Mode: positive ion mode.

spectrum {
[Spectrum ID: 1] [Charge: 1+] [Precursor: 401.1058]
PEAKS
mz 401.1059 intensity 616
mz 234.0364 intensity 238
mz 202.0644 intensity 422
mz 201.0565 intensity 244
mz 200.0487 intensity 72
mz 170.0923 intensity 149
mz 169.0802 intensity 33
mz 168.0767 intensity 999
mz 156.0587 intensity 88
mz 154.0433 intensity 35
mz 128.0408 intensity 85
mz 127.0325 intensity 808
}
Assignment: Ion C14H21N6O4S2+, likely [M+H]+ of C14H20N6O4S2; structure open. Confidence 0.95. RT = 3.4 min.
Peak formulas, by exact mass: m/z 401.1059 C14H21N6O4S2+ precursor; m/z 234.0364 C7H12N3O2S2+; m/z 202.0644 C7H12N3O2S+; m/z 200.0487 C7H10N3O2S+; m/z 170.0923 C7H12N3O2+; m/z 168.0767 C7H10N3O2+; m/z 156.0587 C6H10N3S+; m/z 127.0325 C5H7N2S+
Candidates for C14H20N6O4S2 [M+H]+, with the chance of each: ovothiol A disulfide, Cn1cnc(SSc2ncn(C)c2CC(N)C(=O)O)c1CC(N)C(=O)O 0.44; Cn1cnc(CC(N)C(=O)O)c1SSc1c(CC(N)C(=O)O)ncn1C 0.14; not listed 0.42

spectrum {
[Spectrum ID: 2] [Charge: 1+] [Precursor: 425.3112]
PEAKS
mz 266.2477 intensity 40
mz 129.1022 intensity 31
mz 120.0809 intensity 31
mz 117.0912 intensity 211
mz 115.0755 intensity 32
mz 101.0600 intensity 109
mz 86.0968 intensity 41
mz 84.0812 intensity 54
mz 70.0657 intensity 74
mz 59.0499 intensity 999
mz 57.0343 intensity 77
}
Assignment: Level 3: C21H44O8 | [M+H]+ | PPG (7) or isomer | CC(O)COC(C)COC(C)COC(C)COC(C)COC(C)COC(C)CO. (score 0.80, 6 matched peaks). RT = 3.4 min.
Peak formulas, by exact mass: m/z 117.0912 C6H13O2+; m/z 115.0755 C6H11O2+; m/z 59.0499 C3H7O+; m/z 57.0343 C3H5O+

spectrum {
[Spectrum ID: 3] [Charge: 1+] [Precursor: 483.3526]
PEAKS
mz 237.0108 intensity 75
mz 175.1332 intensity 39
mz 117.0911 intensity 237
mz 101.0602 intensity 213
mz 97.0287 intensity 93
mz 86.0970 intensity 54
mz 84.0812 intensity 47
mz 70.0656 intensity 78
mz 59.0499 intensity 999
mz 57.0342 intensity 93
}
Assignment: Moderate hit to PPG (8), CC(O)COC(C)COC(C)COC(C)COC(C)COC(C)COC(C)COC(C)CO; C24H50O9 as [M+H]+. The formula is firmer than the structure. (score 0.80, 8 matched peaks). RT = 3.4 min.
Peak formulas, by exact mass: m/z 175.1332 C9H19O3+; m/z 117.0911 C6H13O2+; m/z 59.0499 C3H7O+; m/z 57.0342 C3H5O+

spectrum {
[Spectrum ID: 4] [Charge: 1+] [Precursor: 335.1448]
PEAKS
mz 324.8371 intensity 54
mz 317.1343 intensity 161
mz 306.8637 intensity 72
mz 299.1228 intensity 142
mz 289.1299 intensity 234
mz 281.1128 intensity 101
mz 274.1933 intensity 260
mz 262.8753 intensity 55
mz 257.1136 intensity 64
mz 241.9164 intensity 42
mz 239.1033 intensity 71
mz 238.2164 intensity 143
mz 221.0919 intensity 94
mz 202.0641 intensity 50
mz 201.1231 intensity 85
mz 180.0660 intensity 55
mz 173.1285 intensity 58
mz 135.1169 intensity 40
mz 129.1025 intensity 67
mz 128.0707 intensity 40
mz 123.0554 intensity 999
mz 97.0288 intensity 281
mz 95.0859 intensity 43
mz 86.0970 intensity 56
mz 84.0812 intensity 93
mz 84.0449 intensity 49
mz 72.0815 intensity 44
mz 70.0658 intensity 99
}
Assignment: Ion formula probably C13H23N2O8+. Confidence 0.68. RT = 3.4 min.
Peak formulas, by exact mass: m/z 317.1343 C13H21N2O7+ (H2O lost); m/z 281.1128 C13H17N2O5+ (3 H2O lost); m/z 257.1136 C11H17N2O5+ (C2H6O3 lost); m/z 239.1033 C11H15N2O4+ (C2H8O4 lost); m/z 221.0919 C11H13N2O3+; m/z 201.1231 C9H17N2O3+; m/z 180.0660 C9H10NO3+; m/z 173.1285 C8H17N2O2+; m/z 135.1169 C10H15+; m/z 129.1025 C6H13N2O+; m/z 123.0554 C6H7N2O+; m/z 97.0288 C5H5O2+; m/z 95.0859 C7H11+; m/z 86.0970 C5H12N+; m/z 84.0812 C5H10N+; m/z 84.0449 C4H6NO+; m/z 72.0815 C4H10N+; m/z 70.0658 C4H8N+
Candidates for C13H22N2O8 [M+H]+, with the chance of each: 5,7-Di-N-acetyl-legionaminic acid, CC(=O)NC(C(C)O)C1OC(O)(C(=O)O)CC(O)C1NC(C)=O 0.18; 5,7-diacetamido-4,6,8-trihydroxy-2-oxononanoic acid, CC(=O)NC(C(C)O)C(O)C(NC(C)=O)C(O)CC(=O)C(=O)O 0.06; not listed 0.76

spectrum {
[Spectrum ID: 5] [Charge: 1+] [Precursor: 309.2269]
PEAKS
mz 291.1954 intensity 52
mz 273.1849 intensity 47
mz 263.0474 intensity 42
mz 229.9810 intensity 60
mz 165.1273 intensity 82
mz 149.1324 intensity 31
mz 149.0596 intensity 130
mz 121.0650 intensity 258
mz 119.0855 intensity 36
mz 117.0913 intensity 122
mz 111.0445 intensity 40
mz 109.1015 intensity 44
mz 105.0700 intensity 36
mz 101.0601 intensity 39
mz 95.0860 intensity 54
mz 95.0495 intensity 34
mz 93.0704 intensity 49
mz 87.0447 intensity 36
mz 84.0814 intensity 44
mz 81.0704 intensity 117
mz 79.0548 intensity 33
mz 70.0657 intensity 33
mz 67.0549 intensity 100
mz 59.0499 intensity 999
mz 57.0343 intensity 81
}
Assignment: Ion C15H33O6+, likely [M+H]+ of C15H32O6; structure open. Confidence 0.97. RT = 3.4 min.
Peak formulas, by exact mass: m/z 165.1273 C11H17O+; m/z 121.0650 C8H9O+; m/z 117.0913 C6H13O2+; m/z 111.0445 C6H7O2+; m/z 109.1015 C8H13+; m/z 95.0860 C7H11+; m/z 93.0704 C7H9+; m/z 81.0704 C6H9+; m/z 67.0549 C5H7+; m/z 59.0499 C3H7O+; m/z 57.0343 C3H5O+

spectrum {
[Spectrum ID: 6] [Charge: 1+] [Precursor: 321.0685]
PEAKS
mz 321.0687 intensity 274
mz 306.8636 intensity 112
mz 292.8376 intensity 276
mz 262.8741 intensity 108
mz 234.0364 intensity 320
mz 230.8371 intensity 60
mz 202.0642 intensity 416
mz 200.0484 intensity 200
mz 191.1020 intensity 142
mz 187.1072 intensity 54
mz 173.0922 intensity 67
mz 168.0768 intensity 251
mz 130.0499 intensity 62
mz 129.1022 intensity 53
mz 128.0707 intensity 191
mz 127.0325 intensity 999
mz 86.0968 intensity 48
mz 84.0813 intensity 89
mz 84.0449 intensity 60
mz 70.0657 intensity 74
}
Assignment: Ion C10H17N4O4S2+, likely [M+H]+ of C10H16N4O4S2; structure open. Confidence 0.92. RT = 3.4 min.
Peak formulas, by exact mass: m/z 321.0687 C10H17N4O4S2+ precursor; m/z 234.0364 C7H12N3O2S2+ (C3H5NO2 lost); m/z 202.0642 C7H12N3O2S+; m/z 200.0484 C7H10N3O2S+; m/z 173.0922 C7H13N2O3+; m/z 168.0768 C7H10N3O2+; m/z 130.0499 C5H8NO3+; m/z 129.1022 C6H13N2O+; m/z 128.0707 C6H10NO2+; m/z 127.0325 C5H7N2S+; m/z 86.0968 C5H12N+; m/z 84.0813 C5H10N+; m/z 84.0449 C4H6NO+; m/z 70.0657 C4H8N+
Candidates for C10H16N4O4S2 [M+H]+, with the chance of each: Cn1cnc(SSCC(N)C(=O)O)c1CC(N)C(=O)O (in silico) 0.10; not listed 0.90

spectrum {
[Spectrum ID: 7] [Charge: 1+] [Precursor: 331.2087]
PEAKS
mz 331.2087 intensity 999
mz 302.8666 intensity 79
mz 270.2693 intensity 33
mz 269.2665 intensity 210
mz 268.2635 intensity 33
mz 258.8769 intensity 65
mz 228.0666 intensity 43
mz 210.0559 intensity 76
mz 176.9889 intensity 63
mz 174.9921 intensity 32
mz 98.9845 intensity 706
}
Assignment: Ion C15H32NaO6+, likely [M+Na]+ of C15H32O6; structure open. Likely class: Organooxygen compounds. This ion alone may not settle the call. Confidence 0.91. RT = 3.4 min

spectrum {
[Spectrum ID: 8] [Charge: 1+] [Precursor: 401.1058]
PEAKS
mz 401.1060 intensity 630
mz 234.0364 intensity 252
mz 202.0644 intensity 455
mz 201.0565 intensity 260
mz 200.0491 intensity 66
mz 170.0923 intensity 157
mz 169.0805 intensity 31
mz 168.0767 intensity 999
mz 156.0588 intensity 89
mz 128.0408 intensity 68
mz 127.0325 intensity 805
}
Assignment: Ion C14H21N6O4S2+, likely [M+H]+ of C14H20N6O4S2; structure open. Likely class: Carboxylic acids and derivatives. Confidence 0.95. RT = 3.5 min.
Peak formulas, by exact mass: m/z 401.1060 C14H21N6O4S2+ precursor; m/z 234.0364 C7H12N3O2S2+; m/z 202.0644 C7H12N3O2S+; m/z 200.0491 C7H10N3O2S+; m/z 170.0923 C7H12N3O2+; m/z 168.0767 C7H10N3O2+; m/z 156.0588 C6H10N3S+; m/z 127.0325 C5H7N2S+
Candidates for C14H20N6O4S2 [M+H]+, with the chance of each: ovothiol A disulfide, Cn1cnc(SSc2ncn(C)c2CC(N)C(=O)O)c1CC(N)C(=O)O 0.44; Cn1cnc(CC(N)C(=O)O)c1SSc1c(CC(N)C(=O)O)ncn1C 0.14; not listed 0.42

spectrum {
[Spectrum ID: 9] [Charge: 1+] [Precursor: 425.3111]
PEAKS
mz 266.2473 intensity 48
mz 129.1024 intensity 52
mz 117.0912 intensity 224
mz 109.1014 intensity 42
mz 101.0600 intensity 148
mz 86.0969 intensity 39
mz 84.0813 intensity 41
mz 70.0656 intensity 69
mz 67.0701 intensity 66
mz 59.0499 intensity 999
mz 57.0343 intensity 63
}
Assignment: Level 3: C21H44O8 | [M+H]+ | PPG (7) or isomer | CC(O)COC(C)COC(C)COC(C)COC(C)COC(C)COC(C)CO. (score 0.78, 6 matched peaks). RT = 3.5 min.
Peak formulas, by exact mass: m/z 117.0912 C6H13O2+; m/z 59.0499 C3H7O+; m/z 57.0343 C3H5O+

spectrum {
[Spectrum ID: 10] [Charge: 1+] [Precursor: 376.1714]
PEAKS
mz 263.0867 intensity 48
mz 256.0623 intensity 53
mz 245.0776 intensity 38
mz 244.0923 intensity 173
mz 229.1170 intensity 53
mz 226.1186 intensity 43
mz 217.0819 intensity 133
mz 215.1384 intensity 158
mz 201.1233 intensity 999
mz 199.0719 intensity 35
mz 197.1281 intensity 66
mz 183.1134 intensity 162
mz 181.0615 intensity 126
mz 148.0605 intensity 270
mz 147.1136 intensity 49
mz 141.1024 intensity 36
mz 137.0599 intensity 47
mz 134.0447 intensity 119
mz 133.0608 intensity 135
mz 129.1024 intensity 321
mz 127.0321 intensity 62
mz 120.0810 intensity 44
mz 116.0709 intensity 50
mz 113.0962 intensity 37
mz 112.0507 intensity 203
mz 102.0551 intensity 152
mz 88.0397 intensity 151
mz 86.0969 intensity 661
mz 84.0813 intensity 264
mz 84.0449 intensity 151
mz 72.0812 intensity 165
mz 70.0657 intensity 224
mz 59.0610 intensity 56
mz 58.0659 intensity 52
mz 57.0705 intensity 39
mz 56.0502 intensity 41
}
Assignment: Ion C15H26N3O8+, likely [M+H]+ of C15H25N3O8; structure open. Confidence 0.97. RT = 3.5 min.
Peak formulas, by exact mass: m/z 226.1186 C10H16N3O3+; m/z 217.0819 C8H13N2O5+; m/z 201.1233 C9H17N2O3+; m/z 197.1281 C10H17N2O2+; m/z 183.1134 C9H15N2O2+; m/z 181.0615 C8H9N2O3+; m/z 148.0605 C5H10NO4+; m/z 147.1136 C6H15N2O2+; m/z 137.0599 C8H9O2+; m/z 134.0447 C4H8NO4+; m/z 133.0608 C4H9N2O3+; m/z 129.1024 C6H13N2O+; m/z 120.0810 C8H10N+; m/z 116.0709 C5H10NO2+; m/z 112.0507 C4H6N3O+; m/z 102.0551 C4H8NO2+; m/z 88.0397 C3H6NO2+; m/z 86.0969 C5H12N+; m/z 84.0813 C5H10N+; m/z 84.0449 C4H6NO+; m/z 72.0812 C4H10N+; m/z 70.0657 C4H8N+; m/z 59.0610 C2H7N2+; m/z 58.0659 C3H8N+; m/z 56.0502 C3H6N+

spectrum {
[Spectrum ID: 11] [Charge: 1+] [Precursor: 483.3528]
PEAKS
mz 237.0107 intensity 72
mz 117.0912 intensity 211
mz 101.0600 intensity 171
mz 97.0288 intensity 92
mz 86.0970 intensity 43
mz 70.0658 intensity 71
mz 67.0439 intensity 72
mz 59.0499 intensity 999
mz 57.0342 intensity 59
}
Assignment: Level 3: C24H50O9 | [M+H]+ | PPG (8) or isomer | CC(O)COC(C)COC(C)COC(C)COC(C)COC(C)COC(C)COC(C)CO. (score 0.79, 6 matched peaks). RT = 3.5 min.
Peak formulas, by exact mass: m/z 117.0912 C6H13O2+; m/z 59.0499 C3H7O+; m/z 57.0342 C3H5O+

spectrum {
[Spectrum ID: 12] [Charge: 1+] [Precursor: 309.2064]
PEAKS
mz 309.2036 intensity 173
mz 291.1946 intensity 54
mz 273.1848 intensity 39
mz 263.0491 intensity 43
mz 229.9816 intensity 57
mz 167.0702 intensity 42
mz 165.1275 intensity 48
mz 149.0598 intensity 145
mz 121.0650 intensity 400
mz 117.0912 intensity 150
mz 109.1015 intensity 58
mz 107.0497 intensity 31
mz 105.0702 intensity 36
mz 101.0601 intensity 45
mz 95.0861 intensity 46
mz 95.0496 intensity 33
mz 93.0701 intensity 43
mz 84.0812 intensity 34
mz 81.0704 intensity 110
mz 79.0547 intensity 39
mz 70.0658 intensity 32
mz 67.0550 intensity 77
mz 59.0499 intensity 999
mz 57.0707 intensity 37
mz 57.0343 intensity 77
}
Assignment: The ion is best explained as C18H29O4+. RT = 3.5 min.
Peak formulas, by exact mass: m/z 309.2036 C18H29O4+ precursor; m/z 167.0702 C9H11O3+; m/z 165.1275 C11H17O+; m/z 149.0598 C9H9O2+; m/z 121.0650 C8H9O+; m/z 117.0912 C6H13O2+; m/z 109.1015 C8H13+; m/z 101.0601 C5H9O2+; m/z 95.0861 C7H11+; m/z 93.0701 C7H9+; m/z 81.0704 C6H9+; m/z 67.0550 C5H7+; m/z 59.0499 C3H7O+; m/z 57.0343 C3H5O+

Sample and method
Organism: Bathymodiolus azoricus
MS platform: Q Exactive
Preparation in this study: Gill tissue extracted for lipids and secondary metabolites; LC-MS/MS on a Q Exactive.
Run details: material: gill tissue
Study: Bathymodiolus comp
